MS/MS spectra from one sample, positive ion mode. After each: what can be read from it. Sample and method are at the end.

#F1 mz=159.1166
strong (>30%): 159.117 [C12H15+ precursor]
medium (5-30%): 131.086 [C10H11+ (C2H4 lost)] 117.070 [C9H9+ (C3H6 lost)] 144.093 [C11H12+•] 105.070 [C8H9+ (C4H6 lost)]
weak (<5%): 157.101 119.086 [C9H11+ (C3H4 lost)] 129.070 [C10H9+ (C2H6 lost)] 91.054 [C7H7+ (C5H8 lost)] 130.078 67.055 [C5H7+ (C7H8 lost)] 132.089
Which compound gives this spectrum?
Ion formula C12H15+; adduct and structure open. It comes off at 4.7 min.

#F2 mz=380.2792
strong (>30%): 109.101 [C8H13+] 159.117 [C12H15+] 95.049 [C6H7O+] 267.210 [C20H27+] 145.101 [C11H13+] 107.085 [C8H11+] 81.070 [C6H9+] 95.085 [C7H11+]
medium (5-30%): 105.070 [C8H9+] 121.101 [C9H13+] 131.085 [C10H11+] 119.085 [C9H11+] 147.117 [C11H15+] 133.101 [C10H13+] 93.070 [C7H9+] 67.055 [C5H7+] 211.148 135.117 [C10H15+] 285.220 [C20H29O+ (C2H9NO3 lost)] 157.101 [C12H13+] 69.070 [C5H9+] 173.132 [C13H17+] 197.132 [C15H17+] 149.133 [C11H17+] 171.117 [C13H15+] 143.085 [C11H11+] 183.117 [C14H15+] 185.133 [C14H17+] 169.101 [C13H13+] 161.132 [C12H17+] 199.148 [C15H19+] 91.054 [C7H7+] 89.060 155.085 [C12H11+] 117.070 [C9H9+] 187.148 [C14H19+]
What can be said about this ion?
C22H38NO4+; most likely C22H34O4 as [M+NH4]+. No structure assigned. It comes off at 4.7 min.

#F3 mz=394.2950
strong (>30%): 285.221 [C20H29O+] 145.101 [C11H13+] 69.070 [C5H9+] 229.159 201.164 [C15H21+] 159.117 [C12H15+] 95.085 [C7H11+] 211.148 [C16H19+] 119.086 [C9H11+] 81.070 [C6H9+] 267.210 [C20H27+] 109.101 [C8H13+] 107.085 [C8H11+] 105.070 [C8H9+] 303.231 [C20H31O2+ (C3H9NO2 lost)] 131.086 [C10H11+] 173.132 [C13H17+] 157.101 [C12H13+] 133.101 [C10H13+] 121.101 [C9H13+] 171.117 [C13H15+] 93.070 [C7H9+] 199.148 [C15H19+] 257.226 [C19H29+] 123.117 [C9H15+] 169.101 [C13H13+] 197.132 [C15H17+]
medium (5-30%): 187.148 [C14H19+] 143.085 [C11H11+] 147.117 [C11H15+] 161.132 [C12H17+] 155.085 [C12H11+] 215.143 [C15H19O+] 217.158 [C15H21O+] 183.117 [C14H15+] 161.096 [C11H13O+]
What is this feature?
C23H40NO4+; most likely C23H36O4 as [M+NH4]+. No structure assigned. It comes off at 4.7 min.

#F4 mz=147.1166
strong (>30%): 147.117 [C11H15+ precursor] 105.070 [C8H9+ (C3H6 lost)] 119.086 [C9H11+ (C2H4 lost)]
medium (5-30%): 123.964 91.054 [C7H7+ (C4H8 lost)] 55.055 [C4H7+ (C7H8 lost)] 69.034
weak (<5%): 145.101 120.089 106.073
Annotation?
Ion formula C11H15+; adduct and structure open. It comes off at 4.7 min.

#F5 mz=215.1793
strong (>30%): 215.180 [C16H23+ precursor] 159.117 [C12H15+ (C4H8 lost)]
medium (5-30%): 173.133 [C13H17+ (C3H6 lost)] 145.101 [C11H13+ (C5H10 lost)] 119.085 [C9H11+ (C7H12 lost)] 105.070 [C8H9+] 107.085 [C8H11+] 133.101 [C10H13+ (C6H10 lost)] 121.101 [C9H13+ (C7H10 lost)] 131.085 [C10H11+ (C6H12 lost)] 95.085 [C7H11+] 81.070 [C6H9+] 109.101 [C8H13+] 93.070 [C7H9+]
weak (<5%): 147.117 [C11H15+ (C5H8 lost)] 187.148 [C14H19+ (C2H4 lost)] 160.120 117.070 [C9H9+ (C7H14 lost)] 135.117 [C10H15+ (C6H8 lost)] 69.070 [C5H9+]
Best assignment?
Ion formula C16H23+; adduct and structure open. It comes off at 4.8 min.

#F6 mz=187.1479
strong (>30%): 187.148 [C14H19+ precursor] 145.101 [C11H13+ (C3H6 lost)] 131.086 [C10H11+ (C4H8 lost)]
medium (5-30%): 81.070 [C6H9+] 159.117 [C12H15+ (C2H4 lost)] 107.085 [C8H11+ (C6H8 lost)] 105.070 [C8H9+ (C6H10 lost)] 95.085 [C7H11+ (C7H8 lost)] 93.070 [C7H9+ (C7H10 lost)] 119.085 [C9H11+ (C5H8 lost)] 117.070 [C9H9+ (C5H10 lost)]
weak (<5%): 146.104 91.054 [C7H7+ (C7H12 lost)] 79.054 [C6H7+] 132.088
What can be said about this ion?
Ion formula C14H19+; adduct and structure open. It comes off at 4.8 min.

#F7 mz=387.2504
strong (>30%): 387.251 [C22H36NaO4+ precursor]
medium (5-30%): 327.229 [C20H32NaO2+ (C2H4O2 lost)]
weak (<5%): 69.070 [C5H9+] 81.070 [C6H9+] 109.101 [C8H13+] 107.085 [C8H11+] 95.086 [C7H11+] 93.070 [C7H9+] 133.101 [C10H13+] 105.070 [C8H9+] 121.101 [C9H13+] 119.086 [C9H11+] 328.233 145.101 [C11H13+] 83.010 [C2H4NaO2+] 147.117 [C11H15+] 135.117 [C10H15+] 79.054 [C6H7+] 123.117 [C9H15+] 131.085 [C10H11+] 83.086 [C6H11+] 57.070 [C4H9+] 157.101 [C12H13+] 67.055 [C5H7+] 143.086 [C11H11+]
What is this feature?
C22H36NaO4+; most likely C22H36O4 as [M+Na]+. No structure assigned. It comes off at 4.8 min.

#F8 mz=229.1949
strong (>30%): 229.195 [C17H25+ precursor] 145.101 [C11H13+ (C6H12 lost)] 159.117 [C12H15+ (C5H10 lost)] 211.148 173.133 [C13H17+ (C4H8 lost)] 201.164 [C15H21+ (C2H4 lost)] 81.070 [C6H9+] 131.085 [C10H11+ (C7H14 lost)]
medium (5-30%): 105.070 [C8H9+] 119.085 [C9H11+] 169.101 107.085 [C8H11+] 173.096 95.085 [C7H11+] 121.101 [C9H13+] 187.112 133.101 [C10H13+ (C7H12 lost)] 109.101 [C8H13+] 93.070 [C7H9+] 196.125 187.148 [C14H19+ (C3H6 lost)] 147.117 [C11H15+ (C6H10 lost)] 171.117 [C13H15+ (C4H10 lost)] 155.086 143.086 [C11H11+ (C6H14 lost)] 183.117 157.101 [C12H13+ (C5H12 lost)] 117.070 [C9H9+] 135.117 [C10H15+ (C7H10 lost)] 185.132 [C14H17+ (C3H8 lost)] 69.070 [C5H9+] 91.054 [C7H7+] 201.128 159.081 147.081 135.080
Annotation?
Ion formula C17H25+; adduct and structure open. It comes off at 4.8 min.

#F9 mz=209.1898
strong (>30%): 69.070 [C5H9+] 97.065 [C6H9O+] 95.086 [C7H11+] 150.066 209.190 [C14H25O+ precursor] 109.101 [C8H13+] 81.070 [C6H9+] 168.077 83.086 [C6H11+] 135.117 [C10H15+ (C4H10O lost)]
medium (5-30%): 93.070 [C7H9+] 107.086 [C8H11+] 111.080 [C7H11O+ (C7H14 lost)] 55.055 [C4H7+] 97.101 [C7H13+] 121.101 [C9H13+ (C5H12O lost)] 57.070 [C4H9+] 71.049 [C4H7O+] 111.117 [C8H15+ (C6H10O lost)] 67.055 [C5H7+] 191.180 [C14H23+ (H2O lost)] 123.117 [C9H15+ (C5H10O lost)] 71.086 [C5H11+] 150.136 149.133 [C11H17+ (C3H8O lost)] 125.096 [C8H13O+ (C6H12 lost)] 79.054 [C6H7+] 94.073 181.101 134.104 83.049 [C5H7O+]
What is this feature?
Ion formula C14H25O+; adduct and structure open. Class: Fatty Acyls. It comes off at 4.8 min.

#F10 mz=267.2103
strong (>30%): 267.210 [C20H27+ precursor]
medium (5-30%): 211.148 [C16H19+ (C4H8 lost)] 171.117 [C13H15+ (C7H12 lost)] 197.132 [C15H17+ (C5H10 lost)] 183.117 [C14H15+ (C6H12 lost)] 145.101 [C11H13+] 169.101 [C13H13+ (C7H14 lost)] 185.132 [C14H17+ (C6H10 lost)] 155.086 [C12H11+] 159.117 [C12H15+] 225.164 [C17H21+ (C3H6 lost)] 157.101 [C12H13+] 143.086 [C11H11+] 95.086 [C7H11+] 105.070 [C8H9+] 81.070 [C6H9+] 69.070 [C5H9+] 131.086 [C10H11+] 121.101 [C9H13+] 119.086 [C9H11+] 173.132 [C13H17+ (C7H10 lost)] 109.101 [C8H13+] 107.085 [C8H11+] 93.070 [C7H9+]
weak (<5%): 133.101 [C10H13+] 199.148 [C15H19+ (C5H8 lost)] 239.179 [C18H23+ (C2H4 lost)] 147.117 [C11H15+] 129.070 [C10H9+] 67.055 [C5H7+] 212.154 117.070 [C9H9+] 91.054 [C7H7+] 141.070 [C11H9+] 187.148 [C14H19+ (C6H8 lost)] 79.054 [C6H7+]
What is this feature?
Ion formula C20H27+; adduct and structure open. It comes off at 4.8 min.

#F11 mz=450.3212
strong (>30%): 285.221 [C20H29O+] 69.070 [C5H9+] 145.101 [C11H13+] 229.159 [C16H21O+] 95.086 [C7H11+] 159.117 [C12H15+] 211.148 [C16H19+] 119.086 [C9H11+] 201.164 [C15H21+] 81.070 [C6H9+] 267.210 109.101 [C8H13+] 131.086 [C10H11+] 105.070 [C8H9+] 107.085 [C8H11+] 199.148 [C15H19+] 303.231 [C20H31O2+] 173.132 [C13H17+] 197.132 [C15H17+] 157.101 [C12H13+] 121.101 [C9H13+] 171.117 [C13H15+] 133.101 [C10H13+] 257.226 [C19H29+] 143.086 [C11H11+] 169.101 [C13H13+] 93.070 [C7H9+] 187.148 [C14H19+] 217.159 [C15H21O+]
medium (5-30%): 123.117 [C9H15+] 147.117 [C11H15+] 155.085 [C12H11+] 185.132 [C14H17+] 161.096 [C11H13O+] 183.117 [C14H15+] 215.143 [C15H19O+]
What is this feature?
C26H44NO5+; most likely C26H40O5 as [M+NH4]+. No structure assigned. It comes off at 4.8 min.

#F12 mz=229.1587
strong (>30%): 229.159 [C16H21O+ precursor] 145.101 [C11H13+ (C5H8O lost)]
medium (5-30%): 211.148 [C16H19+ (H2O lost)] 201.164 [C15H21+ (CO lost)] 159.117 [C12H15+ (C4H6O lost)] 173.096 [C12H13O+ (C4H8 lost)] 169.101 [C13H13+ (C3H8O lost)] 173.132 [C13H17+ (C3H4O lost)] 131.086 [C10H11+ (C6H10O lost)] 107.085 [C8H11+] 187.112 [C13H15O+ (C3H6 lost)] 119.086 [C9H11+] 81.070 [C6H9+] 105.070 [C8H9+] 196.125 [C15H16+•] 109.101 [C8H13+] 121.101 [C9H13+] 95.085 [C7H11+] 183.117 [C14H15+ (C2H6O lost)] 157.101 [C12H13+ (C4H8O lost)] 93.070 [C7H9+] 171.117 [C13H15+ (C3H6O lost)] 155.086 [C12H11+ (C4H10O lost)] 133.101 [C10H13+ (C6H8O lost)] 159.081 [C11H11O+ (C5H10 lost)] 185.133 [C14H17+ (C2H4O lost)]
weak (<5%): 143.085 [C11H11+ (C5H10O lost)] 201.127 [C14H17O+ (C2H4 lost)] 117.070 [C9H9+] 135.080 [C9H11O+ (C7H10 lost)] 69.070 [C5H9+] 187.148 [C14H19+ (C2H2O lost)] 121.065 [C8H9O+] 161.096 [C11H13O+ (C5H8 lost)] 91.054 [C7H7+] 147.117 [C11H15+ (C5H6O lost)]
Identity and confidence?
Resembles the [M+H-H2O]+ spectrum of 8a-methyl-3,5-dimethylidene-dodecahydronaphtho[2,3-b]furan-2-one (C=C1C(=O)OC2CC3(C)CCCC(=C)C3CC12, m/z 215.1430); the precursor differs by +CH2. That gives C16H21O+. Likely change: one more CH2 (methylated form or homolog). The scaffold is a hypothesis. Co-elutes with F11, which gives this ion as a fragment: possibly formed in the source. It comes off at 4.8 min.

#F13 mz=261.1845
strong (>30%): 145.101 [C11H13+] 119.086 [C9H11+] 159.117 [C12H15+] 121.101 [C9H13+] 107.086 [C8H11+] 201.164 [C15H21+ (C2H4O2 lost)] 95.086 [C7H11+]
medium (5-30%): 93.070 [C7H9+] 131.086 [C10H11+] 105.070 [C8H9+] 81.070 [C6H9+] 173.132 [C13H17+ (C4H8O2 lost)] 109.101 [C8H13+] 146.109 117.070 [C9H9+] 133.101 [C10H13+] 67.055 [C5H7+]
weak (<5%): 91.054 [C7H7+] 79.054 [C6H7+]
What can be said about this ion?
Ion formula C17H25O2+; adduct and structure open. Class: Prenol lipids. It comes off at 4.8 min.

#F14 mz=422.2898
strong (>30%): 145.101 [C11H13+] 285.221 [C20H29O+] 69.070 [C5H9+] 159.117 [C12H15+] 229.159 [C16H21O+] 95.085 [C7H11+] 201.164 [C15H21+] 119.086 [C9H11+] 211.148 [C16H19+] 81.070 [C6H9+] 267.210 105.070 [C8H9+] 131.086 [C10H11+] 109.101 [C8H13+] 303.231 [C20H31O2+] 173.132 [C13H17+] 107.085 [C8H11+] 157.101 [C12H13+] 199.148 [C15H19+] 121.101 [C9H13+] 171.117 [C13H15+] 187.148 [C14H19+] 197.132 [C15H17+] 93.070 [C7H9+] 133.101 [C10H13+] 123.117 [C9H15+] 169.101 [C13H13+] 257.226 [C19H29+] 143.086 [C11H11+]
medium (5-30%): 147.117 [C11H15+] 217.159 [C15H21O+] 183.117 [C14H15+] 155.085 [C12H11+] 161.132 [C12H17+] 215.143 [C15H19O+] 173.096 [C12H13O+]
What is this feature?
C24H40NO5+; most likely C24H36O5 as [M+NH4]+. No structure assigned. It comes off at 4.8 min.

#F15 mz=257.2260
strong (>30%): 257.226 [C19H29+ precursor]
medium (5-30%): 201.164 [C15H21+ (C4H8 lost)] 95.086 [C7H11+] 187.148 [C14H19+ (C5H10 lost)] 145.101 [C11H13+] 159.117 [C12H15+ (C7H14 lost)] 109.101 [C8H13+] 173.133 [C13H17+ (C6H12 lost)] 105.070 [C8H9+] 147.117 [C11H15+] 107.086 [C8H11+] 131.086 [C10H11+] 81.070 [C6H9+] 161.133 [C12H17+ (C7H12 lost)] 119.085 [C9H11+] 121.101 [C9H13+] 93.070 [C7H9+] 149.133 [C11H17+] 69.070 [C5H9+] 133.101 [C10H13+] 135.117 [C10H15+] 175.148 [C13H19+ (C6H10 lost)] 215.179 [C16H23+ (C3H6 lost)]
weak (<5%): 163.148 [C12H19+ (C7H10 lost)] 123.117 [C9H15+] 183.116 79.054 [C6H7+] 57.070 [C4H9+] 67.055 [C5H7+] 83.086 [C6H11+] 157.101 [C12H13+] 55.055 [C4H7+] 91.054 [C7H7+] 117.070 [C9H9+] 172.121 211.111
Identity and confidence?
Ion formula C19H29+; adduct and structure open. It comes off at 4.8 min.

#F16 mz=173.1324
strong (>30%): 173.133 [C13H17+ precursor] 131.086 [C10H11+ (C3H6 lost)]
medium (5-30%): 145.101 [C11H13+ (C2H4 lost)] 149.940
weak (<5%): 90.903 117.070 [C9H9+ (C4H8 lost)] 132.089 105.070 [C8H9+ (C5H8 lost)] 158.109
Which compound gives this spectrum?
Ion formula C13H17+; adduct and structure open. It comes off at 4.9 min.
Possible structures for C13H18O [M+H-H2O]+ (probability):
  4,6,7-trimethyl-1,2,3,4-tetrahydronaphthalen-1-ol, Cc1cc2c(cc1C)C(O)CCC2C: 0.10
  2,2,4,7-tetramethyl-1,3-dihydroinden-1-ol, Cc1ccc(C)c2c1CC(C)(C)C2O: 0.04
  other: 0.86

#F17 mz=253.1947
strong (>30%): 253.195 [C19H25+ precursor]
medium (5-30%): 197.132 [C15H17+ (C4H8 lost)] 183.117 [C14H15+ (C5H10 lost)] 211.148 [C16H19+ (C3H6 lost)] 169.101 [C13H13+ (C6H12 lost)] 155.085 [C12H11+ (C7H14 lost)] 171.117 [C13H15+ (C6H10 lost)] 157.101 [C12H13+ (C7H12 lost)]
weak (<5%): 145.101 [C11H13+] 185.133 [C14H17+ (C5H8 lost)] 159.117 [C12H15+ (C7H10 lost)] 107.086 [C8H11+] 109.101 [C8H13+] 95.086 [C7H11+] 143.086 [C11H11+] 131.085 [C10H11+] 225.164 [C17H21+ (C2H4 lost)] 119.086 [C9H11+] 69.070 [C5H9+] 81.070 [C6H9+] 173.133 [C13H17+ (C6H8 lost)] 93.070 [C7H9+] 133.101 [C10H13+] 105.070 [C8H9+] 141.070 [C11H9+] 198.136 121.101 [C9H13+] 147.117 [C11H15+] 184.121 182.109 67.055 [C5H7+] 55.055 [C4H7+] 87.044 210.140 83.086 [C6H11+] 209.132 [C16H17+ (C3H8 lost)]
Identity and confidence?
Ion formula C19H25+; adduct and structure open. It comes off at 4.9 min.

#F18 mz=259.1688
strong (>30%): 175.112 [C12H15O+ (C5H8O lost)] 95.049 [C6H7O+] 157.101 [C12H13+] 259.169 [C17H23O2+ precursor] 213.164 [C16H21+ (CH2O2 lost)] 147.117 [C11H15+] 105.070 [C8H9+] 145.101 [C11H13+]
medium (5-30%): 81.070 [C6H9+] 131.086 [C10H11+] 93.070 [C7H9+] 119.086 [C9H11+] 171.116 [C13H15+ (C4H8O2 lost)] 67.054 [C5H7+] 241.158 [C17H21O+ (H2O lost)] 95.085 [C7H11+] 107.085 [C8H11+] 133.101 [C10H13+] 121.101 [C9H13+] 159.116 [C12H15+] 142.078 [C11H10+•] 143.086 [C11H11+] 91.055 [C7H7+] 135.081 [C9H11O+] 129.070 [C10H9+] 79.055 [C6H7+] 223.149 [C17H19+ (2 H2O lost)] 181.102 [C14H13+ (C3H10O2 lost)] 185.134 [C14H17+ (C3H6O2 lost)] 109.101 [C8H13+] 117.070 [C9H9+] 149.133 [C11H17+] 107.049 [C7H7O+] 203.181 [C15H23+ (C2O2 lost)] 81.034 [C5H5O+] 83.049 [C5H7O+]
Annotation?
Ion formula C17H23O2+; adduct and structure open. It comes off at 4.9 min.
Possible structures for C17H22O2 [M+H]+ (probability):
  C=C1CCC2C(=CCC)C(=O)OC2C2C(=C)CCC12: 0.05
  Coibacin B, CC1CC1C=CCCC=CC=CC1CC=CC(=O)O1: 0.04
  C=C1CCC2C(OC(=O)C23CC3C)C2C(=C)CCC12: 0.04
  other: 0.87

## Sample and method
Source given for the study: environmental samples
Acquired on: Q Exactive
Preparation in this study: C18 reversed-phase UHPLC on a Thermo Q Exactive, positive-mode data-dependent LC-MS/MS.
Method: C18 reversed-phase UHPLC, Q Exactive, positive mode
Study: EMP 500 Metabolomics
Accession: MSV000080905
